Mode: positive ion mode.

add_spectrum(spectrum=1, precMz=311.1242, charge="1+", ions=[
    (70.0652, 0.055, "C4H8N+"),
    (74.0971, 0.075, "C4H12N+"),
    (86.0970, 0.062, "C5H12N+"),
    (110.0603, 0.062, "C6H8NO+"),
    (164.0717, 0.059, "C9H10NO2+ (loss of C5H9NO4)"),
    (198.0511, 0.059),
    (219.1130, 0.060, "C12H15N2O2+ (loss of C2H4O4)"),
    (231.1140, 0.068, "C13H15N2O2+ (loss of CH4O4)"),
    (232.2204, 0.057),
    (247.1077, 0.141, "C13H15N2O3+ (loss of CH2O2 + H2O)"),
    (251.1032, 0.058, "C12H15N2O4+ (loss of C2H4O2)"),
    (265.1176, 0.113),
    (267.1339, 0.054, "C13H19N2O4+ (loss of CO2)"),
    (275.1048, 0.236),
    (293.0778, 0.076),
    (293.1133, 0.571, "C14H17N2O5+ (loss of H2O)"),
    (293.1507, 0.120),
    (311.1243, 1.000, "C14H19N2O6+ precursor")
])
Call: Likely formula C14H18N2O6 ([M+H]+, ion C14H19N2O6+). Eluted at 59 s.

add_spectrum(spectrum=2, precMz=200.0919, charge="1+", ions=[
    (55.0185, 0.310, "C3H3O+ (loss of C6H11NO3)"),
    (72.0450, 0.479, "C3H6NO+ (loss of C6H8O3)"),
    (82.0657, 0.230, "C5H8N+ (loss of C4H6O4)"),
    (84.0813, 0.220, "C5H10N+ (loss of C4H4O4)"),
    (101.0602, 0.510, "C5H9O2+ (loss of C4H5NO2)"),
    (110.0603, 0.771, "C6H8NO+ (loss of C3H6O3)"),
    (111.0443, 0.824, "C6H7O2+ (loss of C3H7NO2)"),
    (112.0760, 0.274, "C6H10NO+ (loss of C3H4O3)"),
    (128.0708, 0.432, "C6H10NO2+ (loss of C3H4O2)"),
    (129.0548, 0.574, "C6H9O3+ (loss of C3H5NO)"),
    (136.0760, 0.214, "C8H10NO+ (loss of CH2O2 + H2O)"),
    (140.0709, 0.323, "C7H10NO2+ (loss of C2H4O2)"),
    (154.0865, 0.326, "C8H12NO2+ (loss of CH2O2)"),
    (158.0818, 0.227, "C7H12NO3+ (loss of C2H2O)"),
    (164.0710, 0.252, "C9H10NO2+ (loss of 2 H2O)"),
    (172.0967, 0.315, "C8H14NO3+ (loss of CO)"),
    (182.0812, 1.000, "C9H12NO3+ (loss of H2O)"),
    (200.0919, 0.369, "C9H14NO4+ precursor")
])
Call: Ion formula C9H14NO4+; adduct and structure open. Eluted at 88 s.

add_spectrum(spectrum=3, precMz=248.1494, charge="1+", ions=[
    (67.0549, 0.738, "C5H7+ (loss of C6H15NO5)"),
    (84.0813, 0.771, "C5H10N+ (loss of C6H12O5)"),
    (85.0654, 0.731, "C5H9O+ (loss of C6H13NO4)"),
    (100.0759, 0.202, "C5H10NO+ (loss of C6H12O4)"),
    (101.0602, 0.207, "C5H9O2+ (loss of C6H13NO3)"),
    (102.0919, 0.491, "C5H12NO+ (loss of C6H10O4)"),
    (111.0443, 0.329, "C6H7O2+ (loss of C5H15NO3)"),
    (120.1024, 0.108, "C5H14NO2+ (loss of C6H8O3)"),
    (128.0707, 0.564, "C6H10NO2+ (loss of C5H12O3)"),
    (129.0548, 0.225, "C6H9O3+ (loss of C5H13NO2)"),
    (140.0707, 0.114),
    (184.1333, 0.217, "C10H18NO2+ (loss of CH2O2 + H2O)"),
    (202.0860, 0.101),
    (206.1165, 0.131),
    (212.1281, 1.000, "C11H18NO3+ (loss of 2 H2O)"),
    (216.0927, 0.127),
    (218.8041, 0.213),
    (230.1384, 0.515)
])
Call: Likely formula C11H21NO5 ([M+H]+, ion C11H22NO5+). Eluted at 90 s.

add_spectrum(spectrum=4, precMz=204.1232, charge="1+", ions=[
    (69.0705, 0.308, "C5H9+ (loss of C4H9NO4)"),
    (70.0661, 0.021),
    (72.0451, 0.059, "C3H6NO+ (loss of C6H12O3)"),
    (84.0451, 0.091, "C4H6NO+ (loss of C5H12O3)"),
    (86.0970, 0.599, "C5H12N+ (loss of C4H6O4)"),
    (87.0811, 0.046, "C5H11O+ (loss of C4H7NO3)"),
    (100.0398, 1.000, "C4H6NO2+ (loss of C5H12O2)"),
    (101.0240, 0.057, "C4H5O3+ (loss of C5H13NO)"),
    (104.1073, 0.087, "C5H14NO+ (loss of C4H4O3)"),
    (112.0394, 0.107),
    (112.0764, 0.029),
    (126.0550, 0.044, "C6H8NO2+ (loss of C3H10O2)"),
    (126.0918, 0.022),
    (130.0507, 0.030),
    (144.0660, 0.029),
    (154.0853, 0.021),
    (168.1020, 0.144, "C9H14NO2+ (loss of 2 H2O)"),
    (186.1127, 0.382, "C9H16NO3+ (loss of H2O)")
])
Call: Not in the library, but it fragments like 2-(3-carboxypropanoylamino)-3-methylpentanoic acid (CCC(C)C(NC(=O)CCC(=O)O)C(=O)O) offset by -27.9949 = -CO. Formula C9H17NO4, [M+H]+. The scaffold is a hypothesis. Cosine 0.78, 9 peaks. Eluted at 93 s.

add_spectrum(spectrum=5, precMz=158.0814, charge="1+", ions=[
    (53.0393, 0.237, "C4H5+ (loss of C3H7NO3)"),
    (55.0550, 0.345, "C4H7+ (loss of C3H5NO3)"),
    (55.9352, 0.254),
    (72.0813, 0.127, "C4H10N+ (loss of C3H2O3)"),
    (83.0497, 0.398, "C5H7O+ (loss of C2H5NO2)"),
    (95.0497, 0.465, "C6H7O+ (loss of CH5NO2)"),
    (98.0604, 0.103, "C5H8NO+ (loss of C2H4O2)"),
    (101.0602, 1.000, "C5H9O2+ (loss of C2H3NO)"),
    (105.0450, 0.252),
    (106.9922, 0.141),
    (111.0445, 0.488, "C6H7O2+ (loss of CH5NO)"),
    (112.0760, 0.138, "C6H10NO+ (loss of CH2O2)"),
    (113.0600, 0.145, "C6H9O2+ (loss of CH3NO)"),
    (125.0028, 0.372),
    (128.9508, 0.152),
    (129.0549, 0.186, "C6H9O3+ (loss of CH3N)"),
    (141.0007, 0.236),
    (146.9616, 0.166)
])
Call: Ion formula C7H12NO3+; adduct and structure open. Eluted at 96 s.

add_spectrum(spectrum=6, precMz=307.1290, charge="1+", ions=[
    (74.0971, 0.812, "C4H12N+"),
    (122.0603, 0.106, "C7H8NO+ (loss of C8H11NO4)"),
    (124.0759, 0.110, "C7H10NO+ (loss of C8H9NO4)"),
    (128.0709, 0.101, "C6H10NO2+ (loss of C9H9NO3)"),
    (140.0707, 0.066, "C7H10NO2+ (loss of C8H9NO3)"),
    (143.0860, 0.058, "C11H11+ (loss of C4H8N2O5)"),
    (170.0816, 0.216, "C8H12NO3+ (loss of C7H7NO2)"),
    (186.0767, 0.073, "C8H12NO4+ (loss of C7H7NO)"),
    (187.0753, 0.063, "C12H11O2+ (loss of C3H8N2O3)"),
    (202.1077, 0.063, "C9H16NO4+ (loss of C6H3NO)"),
    (245.1292, 0.134, "C14H17N2O2+ (loss of CH2O3)"),
    (261.1230, 0.095),
    (263.1393, 0.101, "C14H19N2O3+ (loss of CO2)"),
    (271.1069, 0.061),
    (275.1042, 0.184, "C14H15N2O4+ (loss of CH4O)"),
    (289.0772, 0.072),
    (289.1188, 0.268, "C15H17N2O4+ (loss of H2O)"),
    (307.1290, 1.000, "C15H19N2O5+ precursor")
])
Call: Best ion formula, uncertain: C15H19N2O5+. Eluted at 99 s.

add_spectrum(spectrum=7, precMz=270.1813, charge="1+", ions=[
    (69.0703, 0.020),
    (71.0862, 0.020),
    (72.0815, 0.031),
    (96.0813, 0.151, "C6H10N+ (loss of C7H14N2O3)"),
    (97.0653, 0.016),
    (100.0761, 0.156, "C5H10NO+ (loss of C8H14N2O2)"),
    (110.0602, 0.015),
    (111.0444, 0.106, "C6H7O2+ (loss of C7H17N3O)"),
    (114.0916, 1.000, "C6H12NO+ (loss of C7H12N2O2)"),
    (126.0916, 0.018),
    (128.0708, 0.413, "C6H10NO2+ (loss of C7H14N2O)"),
    (143.1179, 0.030),
    (178.1226, 0.034),
    (180.1386, 0.016),
    (206.1173, 0.078, "C12H16NO2+ (loss of CH8N2O)"),
    (213.1608, 0.020),
    (224.1282, 0.125, "C12H18NO3+ (loss of CH6N2)"),
    (241.1546, 0.261, "C12H21N2O3+ (loss of CH3N)")
])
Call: Ion formula C13H24N3O3+; adduct and structure open. This ion alone may not settle the call. Eluted at 100 s.

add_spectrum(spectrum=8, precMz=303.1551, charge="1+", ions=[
    (72.0453, 0.036),
    (86.0606, 1.000, "C4H8NO+"),
    (87.0446, 0.037),
    (101.0602, 0.029),
    (110.0604, 0.108, "C6H8NO+ (loss of C7H15NO5)"),
    (111.0443, 0.084, "C6H7O2+ (loss of C7H16N2O4)"),
    (128.0706, 0.041, "C6H10NO2+ (loss of C7H13NO4)"),
    (129.0548, 0.039),
    (136.0760, 0.026),
    (150.0914, 0.120, "C9H12NO+ (loss of C4H11NO5)"),
    (164.0706, 0.061, "C9H10NO2+ (loss of C4H13NO4)"),
    (172.0973, 0.045, "C8H14NO3+ (loss of C5H9NO3)"),
    (178.0865, 0.134, "C10H12NO2+ (loss of C3H11NO4)"),
    (182.0813, 0.378, "C9H12NO3+ (loss of C4H11NO3)"),
    (186.1120, 0.045),
    (196.0978, 0.046, "C10H14NO3+ (loss of C3H9NO3)"),
    (200.0918, 0.262, "C9H14NO4+ (loss of C4H9NO2)"),
    (214.1072, 0.064, "C10H16NO4+ (loss of C3H7NO2)")
])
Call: Likely formula C13H22N2O6 ([M+H]+, ion C13H23N2O6+). Likely class: Carboxylic acids and derivatives. Eluted at 106 s.
Ranked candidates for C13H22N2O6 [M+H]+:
  0.16 CC(NC(=O)CCCCC(=O)NCCCC(=O)O)C(=O)O (in silico)
  0.84 something else

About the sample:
Source given for the study: environmental samples
Instrument: Q Exactive HF
Preparation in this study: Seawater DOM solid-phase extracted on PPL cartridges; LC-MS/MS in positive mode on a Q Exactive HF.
Extract: PPL solid-phase extraction
Setting: incubation experiment E2
Material: seawater dissolved organic matter
Method: LC-MS/MS positive mode, Q Exactive HF
Project: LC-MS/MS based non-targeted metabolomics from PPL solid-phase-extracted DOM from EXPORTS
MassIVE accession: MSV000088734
